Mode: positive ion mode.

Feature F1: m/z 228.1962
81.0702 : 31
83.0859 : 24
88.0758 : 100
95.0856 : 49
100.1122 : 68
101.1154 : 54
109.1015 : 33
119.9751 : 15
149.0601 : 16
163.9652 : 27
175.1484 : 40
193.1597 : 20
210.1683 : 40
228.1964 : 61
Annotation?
The ion is C13H26NO2+. Retention time: 9.6 min.
Peak formulas, by exact mass: 228.1964 = precursor; 193.1597 = C13H21O+ (loss of H2O + NH3); 175.1484 = C13H19+ (loss of 2 H2O + NH3); 109.1015 = C8H13+; 100.1122 = C6H14N+; 95.0856 = C7H11+; 88.0758 = C4H10NO+; 83.0859 = C6H11+; 81.0702 = C6H9+

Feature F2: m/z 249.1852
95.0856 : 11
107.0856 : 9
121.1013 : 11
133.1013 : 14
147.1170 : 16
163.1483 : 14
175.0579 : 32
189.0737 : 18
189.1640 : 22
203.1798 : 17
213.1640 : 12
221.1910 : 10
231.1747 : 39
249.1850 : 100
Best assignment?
The ion is C16H25O2+. Retention time: 9.3 min.
Peak formulas, by exact mass: 249.1850 = precursor; 231.1747 = C16H23O+ (loss of H2O); 221.1910 = C15H25O+ (loss of CO); 213.1640 = C16H21+ (loss of 2 H2O); 203.1798 = C15H23+ (loss of CH2O2); 189.1640 = C14H21+ (loss of C2H4O2); 163.1483 = C12H19+ (loss of C4H6O2); 147.1170 = C11H15+; 133.1013 = C10H13+; 121.1013 = C9H13+; 107.0856 = C8H11+; 95.0856 = C7H11+

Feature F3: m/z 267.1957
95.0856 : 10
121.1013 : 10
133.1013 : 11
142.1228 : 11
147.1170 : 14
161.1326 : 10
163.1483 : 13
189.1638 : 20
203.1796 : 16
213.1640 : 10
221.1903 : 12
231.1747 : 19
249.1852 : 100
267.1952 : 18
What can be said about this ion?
Ion C16H27O3+, likely [M+H]+ of C16H26O3; structure open. Retention time: 9.2 min.
Peak formulas, by exact mass: 267.1952 = precursor; 249.1852 = C16H25O2+ (loss of H2O); 231.1747 = C16H23O+ (loss of 2 H2O); 221.1903 = C15H25O+ (loss of CH2O2); 213.1640 = C16H21+ (loss of 3 H2O); 203.1796 = C15H23+ (loss of CH2O2 + H2O); 189.1638 = C14H21+ (loss of C2H6O3); 163.1483 = C12H19+; 161.1326 = C12H17+; 147.1170 = C11H15+; 133.1013 = C10H13+; 121.1013 = C9H13+; 95.0856 = C7H11+

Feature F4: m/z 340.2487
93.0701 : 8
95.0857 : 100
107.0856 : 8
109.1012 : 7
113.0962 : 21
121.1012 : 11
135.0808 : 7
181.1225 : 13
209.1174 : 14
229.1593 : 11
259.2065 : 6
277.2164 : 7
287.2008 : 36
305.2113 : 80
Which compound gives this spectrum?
Ion C19H34NO4+, likely [M+NH4]+ of C19H30O4; structure open. Retention time: 9.6 min.
Peak formulas, by exact mass: 305.2113 = C19H29O3+ (loss of H2O + NH3); 287.2008 = C19H27O2+ (loss of 2 H2O + NH3); 277.2164 = C18H29O2+ (loss of CH5NO2); 259.2065 = C18H27O+ (loss of CH7NO3); 229.1593 = C16H21O+; 209.1174 = C12H17O3+; 181.1225 = C11H17O2+; 135.0808 = C9H11O+; 121.1012 = C9H13+; 113.0962 = C7H13O+; 109.1012 = C8H13+; 107.0856 = C8H11+; 95.0857 = C7H11+; 93.0701 = C7H9+

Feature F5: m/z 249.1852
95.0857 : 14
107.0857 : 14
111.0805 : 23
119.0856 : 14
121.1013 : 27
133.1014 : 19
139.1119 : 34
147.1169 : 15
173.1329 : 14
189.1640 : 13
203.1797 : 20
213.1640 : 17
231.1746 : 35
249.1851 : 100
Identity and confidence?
The ion is C16H25O2+. Retention time: 9.5 min.
Peak formulas, by exact mass: 249.1851 = precursor; 231.1746 = C16H23O+ (loss of H2O); 213.1640 = C16H21+ (loss of 2 H2O); 203.1797 = C15H23+ (loss of CH2O2); 189.1640 = C14H21+ (loss of C2H4O2); 173.1329 = C13H17+ (loss of C3H8O2); 147.1169 = C11H15+; 139.1119 = C9H15O+; 133.1014 = C10H13+; 121.1013 = C9H13+; 119.0856 = C9H11+; 111.0805 = C7H11O+; 107.0857 = C8H11+; 95.0857 = C7H11+

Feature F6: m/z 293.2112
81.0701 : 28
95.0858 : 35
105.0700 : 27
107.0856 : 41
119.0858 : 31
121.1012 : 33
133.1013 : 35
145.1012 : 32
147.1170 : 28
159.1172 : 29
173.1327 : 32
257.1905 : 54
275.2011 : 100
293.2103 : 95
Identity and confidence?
The ion is C18H29O3+. Retention time: 9.6 min.
Peak formulas, by exact mass: 293.2103 = precursor; 275.2011 = C18H27O2+ (loss of H2O); 257.1905 = C18H25O+ (loss of 2 H2O); 173.1327 = C13H17+; 159.1172 = C12H15+; 147.1170 = C11H15+; 145.1012 = C11H13+; 133.1013 = C10H13+; 121.1012 = C9H13+; 119.0858 = C9H11+; 107.0856 = C8H11+; 105.0700 = C8H9+; 95.0858 = C7H11+; 81.0701 = C6H9+

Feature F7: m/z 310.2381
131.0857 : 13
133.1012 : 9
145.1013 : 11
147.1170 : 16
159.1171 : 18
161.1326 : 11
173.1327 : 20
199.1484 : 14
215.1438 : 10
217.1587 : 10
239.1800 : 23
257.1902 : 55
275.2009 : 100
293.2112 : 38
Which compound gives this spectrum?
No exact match. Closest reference: a known compound, C=CC(C)(O)CCC=C(C)C1CC=C(C)C(=O)O1 ([M+NH4]+ 268.1907), shifted by +42.0470 (+C3H6). So [M+NH4]+ of C18H28O3. The scaffold is a hypothesis. Retention time: 9.3 min.
Peak formulas, by exact mass: 275.2009 = C18H27O2+ (loss of H2O + NH3); 257.1902 = C18H25O+ (loss of 2 H2O + NH3); 239.1800 = C18H23+ (loss of H9NO3); 215.1438 = C15H19O+ (loss of C3H13NO2); 199.1484 = C15H19+; 161.1326 = C12H17+; 159.1171 = C12H15+; 147.1170 = C11H15+; 145.1013 = C11H13+; 133.1012 = C10H13+; 131.0857 = C10H11+

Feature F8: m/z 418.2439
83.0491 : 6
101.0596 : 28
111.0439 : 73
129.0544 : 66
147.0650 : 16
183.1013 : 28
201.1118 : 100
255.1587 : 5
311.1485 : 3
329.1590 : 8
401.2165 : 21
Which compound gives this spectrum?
The ion is C20H36NO8+. Retention time: 9.6 min.
Peak formulas, by exact mass: 401.2165 = C20H33O8+ (loss of NH3); 329.1590 = C16H25O7+ (loss of C4H11NO); 255.1587 = C14H23O4+; 201.1118 = C10H17O4+; 183.1013 = C10H15O3+; 147.0650 = C6H11O4+; 129.0544 = C6H9O3+; 111.0439 = C6H7O2+; 101.0596 = C5H9O2+; 83.0491 = C5H7O+

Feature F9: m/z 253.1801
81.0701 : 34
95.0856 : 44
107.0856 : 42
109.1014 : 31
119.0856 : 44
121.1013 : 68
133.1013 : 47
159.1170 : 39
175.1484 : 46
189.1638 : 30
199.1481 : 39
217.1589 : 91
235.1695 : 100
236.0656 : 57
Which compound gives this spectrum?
Ion C15H25O3+, likely [M+H]+ of C15H24O3; structure open. Retention time: 9.3 min.
Peak formulas, by exact mass: 235.1695 = C15H23O2+ (loss of H2O); 217.1589 = C15H21O+ (loss of 2 H2O); 199.1481 = C15H19+ (loss of 3 H2O); 189.1638 = C14H21+ (loss of CH2O2 + H2O); 175.1484 = C13H19+ (loss of C2H6O3); 159.1170 = C12H15+ (loss of C3H10O3); 133.1013 = C10H13+; 121.1013 = C9H13+; 119.0856 = C9H11+; 109.1014 = C8H13+; 107.0856 = C8H11+; 95.0856 = C7H11+; 81.0701 = C6H9+
Candidates for C15H24O3 [M+H]+, with the chance of each: 7-methylidene-10-oxo-4-propan-2-ylundec-5-enoic acid, C=C(C=CC(CCC(=O)O)C(C)C)CCC(C)=O (16%); tricinonoic acid, C=C(C=CC(CCC(C)=O)C(C)C)CCC(=O)O (10%); none of these (74%)

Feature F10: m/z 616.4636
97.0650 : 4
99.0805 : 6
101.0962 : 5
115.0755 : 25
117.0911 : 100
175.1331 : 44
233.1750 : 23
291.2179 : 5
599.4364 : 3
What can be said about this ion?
PPG (10), CC(O)COC(C)COC(C)COC(C)COC(C)COC(C)COC(C)COC(C)COC(C)COC(C)CO or a close isomer (C30H62O11, [M+NH4]+). Likely class: Organooxygen compounds. Retention time: 9.3 min.
Peak formulas, by exact mass: 233.1750 = C12H25O4+; 175.1331 = C9H19O3+; 117.0911 = C6H13O2+; 115.0755 = C6H11O2+; 101.0962 = C6H13O+; 99.0805 = C6H11O+
Candidates for C30H62O11 [M+NH4]+, with the chance of each: PPG (10), CC(O)COC(C)COC(C)COC(C)COC(C)COC(C)COC(C)COC(C)COC(C)COC(C)CO (48%); CC(O)COC(C)COC(C)COC(C)COC(C)COCC(C)OCC(C)OCC(C)OCC(C)OCC(C)O (10%); none of these (42%)

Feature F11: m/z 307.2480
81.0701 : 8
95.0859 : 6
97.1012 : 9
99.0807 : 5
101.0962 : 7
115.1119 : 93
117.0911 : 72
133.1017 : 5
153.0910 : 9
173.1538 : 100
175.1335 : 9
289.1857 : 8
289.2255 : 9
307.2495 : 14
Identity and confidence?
Ion C16H35O5+, likely [M+H]+ of C16H34O5; structure open. Likely class: Organooxygen compounds. Retention time: 9.2 min.
Peak formulas, by exact mass: 307.2495 = precursor; 175.1335 = C9H19O3+; 173.1538 = C10H21O2+; 153.0910 = C9H13O2+; 133.1017 = C10H13+; 117.0911 = C6H13O2+; 115.1119 = C7H15O+; 101.0962 = C6H13O+; 99.0807 = C6H11O+; 97.1012 = C7H13+; 95.0859 = C7H11+; 81.0701 = C6H9+

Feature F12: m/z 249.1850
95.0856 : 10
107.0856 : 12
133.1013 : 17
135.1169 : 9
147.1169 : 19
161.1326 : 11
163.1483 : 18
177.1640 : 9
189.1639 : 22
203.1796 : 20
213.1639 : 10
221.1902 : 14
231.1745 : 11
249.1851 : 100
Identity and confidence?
The ion is C16H25O2+. Retention time: 9.2 min.
Peak formulas, by exact mass: 249.1851 = precursor; 231.1745 = C16H23O+ (loss of H2O); 221.1902 = C15H25O+ (loss of CO); 213.1639 = C16H21+ (loss of 2 H2O); 203.1796 = C15H23+ (loss of CH2O2); 189.1639 = C14H21+ (loss of C2H4O2); 177.1640 = C13H21+ (loss of C3H4O2); 163.1483 = C12H19+ (loss of C4H6O2); 161.1326 = C12H17+ (loss of C4H8O2); 147.1169 = C11H15+; 135.1169 = C10H15+; 133.1013 = C10H13+; 107.0856 = C8H11+; 95.0856 = C7H11+

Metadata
MS platform: Q Exactive
Study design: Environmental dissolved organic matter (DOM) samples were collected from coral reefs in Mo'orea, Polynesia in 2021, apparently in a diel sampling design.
Run type: blank
Title: Moorea2021 Diel PearlJam Recharge
Keywords: Coral reefs, DOM
